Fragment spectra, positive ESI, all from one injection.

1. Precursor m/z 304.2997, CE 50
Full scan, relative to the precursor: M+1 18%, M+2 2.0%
(58.0650 | 34) "C3H8N+"
(70.0651 | 4)
(84.0810 | 2)
(91.0542 | 100) "C7H7+"
(212.2374 | 22) "C14H30N+ loss of C7H8"
(304.2997 | 35) "C21H38N+ precursor"
Assignment: Composition C21H38N+; not identified further. Class: Benzene and substituted derivatives. Confidence 1.00. RT 17.6 min.

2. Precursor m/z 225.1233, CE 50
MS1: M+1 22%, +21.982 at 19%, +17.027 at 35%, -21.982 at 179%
(55.9466 | 17)
(57.0202 | 18)
(58.0651 | 70) "C3H8N+ loss of C8H9NO3"
(84.0445 | 100) "C4H6NO+ loss of C7H11NO2"
(86.0602 | 32) "C4H8NO+ loss of C7H9NO2"
(86.0966 | 70) "C5H12N+ loss of C6H5NO3"
(95.1193 | 20)
(98.0600 | 34) "C5H8NO+ loss of C6H9NO2"
(111.0557 | 35) "C5H7N2O+ loss of C6H10O2"
(168.0690 | 42)
(179.1188 | 17) "C10H15N2O+ loss of CH2O2"
(225.1246 | 38) "C11H17N2O3+ precursor"
Assignment: Composition C11H17N2O3+; not identified further. Confidence 0.99. RT 17.6 min.

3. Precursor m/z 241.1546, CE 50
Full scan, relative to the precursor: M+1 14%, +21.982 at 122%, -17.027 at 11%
(55.0542 | 17) "C4H7+ loss of C8H14N2O3"
(70.0652 | 61) "C4H8N+ loss of C8H13NO3"
(72.0809 | 100) "C4H10N+ loss of C8H11NO3"
(82.0652 | 44) "C5H8N+ loss of C7H13NO3"
(84.0809 | 18) "C5H10N+ loss of C7H11NO3"
(86.0963 | 89) "C5H12N+ loss of C7H9NO3"
(195.1491 | 27) "C11H19N2O+ loss of CH2O2"
(241.1552 | 38) "C12H21N2O3+ precursor"
Assignment: Composition C12H21N2O3+; not identified further. Class: Carboxylic acids and derivatives. Confidence 1.00. RT 17.6 min.

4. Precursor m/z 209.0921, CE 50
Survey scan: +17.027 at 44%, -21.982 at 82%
(70.0651 | 100) "C4H8N+ loss of C6H5NO3"
(84.0444 | 58) "C4H6NO+ loss of C6H7NO2"
(102.8966 | 12)
(110.0711 | 14)
(125.0719 | 17) "C6H9N2O+ loss of C4H4O2"
(181.0971 | 35) "C9H13N2O2+ loss of CO"
Assignment: Composition C10H13N2O3+; not identified further. Class: Carboxylic acids and derivatives. Confidence 1.00. RT 17.6 min.
Possible structures (probability): 1,7-diazatricyclo[7.3.0.03,7]dodecane-2,6,8-trione, O=C1C2CCC(=O)N2C(=O)C2CCCN12 as [M+H]+ 0.21; Cyclo(Pro-Glu), O=C(O)CCC1NC(=O)C2CCCN2C1=O as [M+H-H2O]+ 0.10; PyroGlu-Pro, O=C1CCC(C(=O)N2CCCC2C(=O)O)N1 as [M+H-H2O]+ 0.06; something else 0.63

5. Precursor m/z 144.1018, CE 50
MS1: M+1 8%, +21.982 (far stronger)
(51.9249 | 5)
(56.0495 | 8) "C3H6N+ loss of C4H8O2"
(70.0650 | 29) "C4H8N+ loss of C3H6O2"
(84.0809 | 5) "C5H10N+ loss of C2H4O2"
(98.0598 | 30) "C5H8NO+ loss of C2H6O"
(98.0964 | 100) "C6H12N+ loss of CH2O2"
(144.1011 | 27) "C7H14NO2+ precursor"
Assignment: Composition C7H14NO2+; not identified further. Confidence 1.00. RT 17.6 min.

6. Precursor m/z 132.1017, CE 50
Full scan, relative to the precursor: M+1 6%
(41.0385 | 2) "C3H5+ loss of C3H9NO2"
(43.0542 | 3) "C3H7+ loss of C3H7NO2"
(44.0494 | 11) "C2H6N+ loss of C4H8O2"
(57.0335 | 8)
(58.0286 | 3)
(69.0698 | 7) "C5H9+ loss of CH5NO2"
(86.0600 | 2)
(86.0964 | 100) "C5H12N+ loss of CH2O2"
(132.1018 | 3) "C6H14NO2+ precursor"
Assignment: Formula C6H13NO2, ion [M+H]+. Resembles Leucine (CC(C)CC(N)C(=O)O) but not peak for peak; possibly an isomer. The spectrum does not separate it from Norleucine (CCCCC(N)C(=O)O). Class: Organic acids and derivatives / Carboxylic acids and derivatives. RT 17.6 min.

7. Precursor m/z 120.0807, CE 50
(42.0338 | 2) "C2H4N+ loss of C6H6"
(56.0495 | 29) "C3H6N+ loss of C5H4"
(57.0334 | 2)
(72.0806 | 1)
(74.0600 | 31)
(77.0386 | 3) "C6H5+ loss of C2H5N"
(84.0448 | 2)
(91.0543 | 5) "C7H7+ loss of CH3N"
(93.0699 | 8) "C7H9+ loss of HCN"
(95.0489 | 2)
(102.0551 | 6)
(103.0542 | 50) "C8H7+ loss of NH3"
(105.0448 | 1)
(120.0807 | 100) "C8H10N+ precursor"
Assignment: Composition C8H10N+; not identified further. May be an in-source fragment. Confidence 1.00. RT 17.6 min.

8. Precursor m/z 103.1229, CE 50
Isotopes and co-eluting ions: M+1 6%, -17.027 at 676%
(61.0105 | 2)
(69.0699 | 8)
(77.0386 | 3)
(86.0964 | 100) "C5H12N+ loss of NH3"
Assignment: Likely formula C5H14N2 ([M+H]+, ion C5H15N2+). Class: Organonitrogen compounds. Confidence 0.99. RT 17.6 min.
Possible structures for C5H14N2 [M+H]+ (probability): Cadaverine, NCCCCCN 0.26; something else 0.74

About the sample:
Organism: Escherichia coli
MS platform: Thermo Orbitrap Exploris 240
Time: 2 h
Strain: clinical isolate
Dose: 4x MIC
Material: culture supernatant
Title: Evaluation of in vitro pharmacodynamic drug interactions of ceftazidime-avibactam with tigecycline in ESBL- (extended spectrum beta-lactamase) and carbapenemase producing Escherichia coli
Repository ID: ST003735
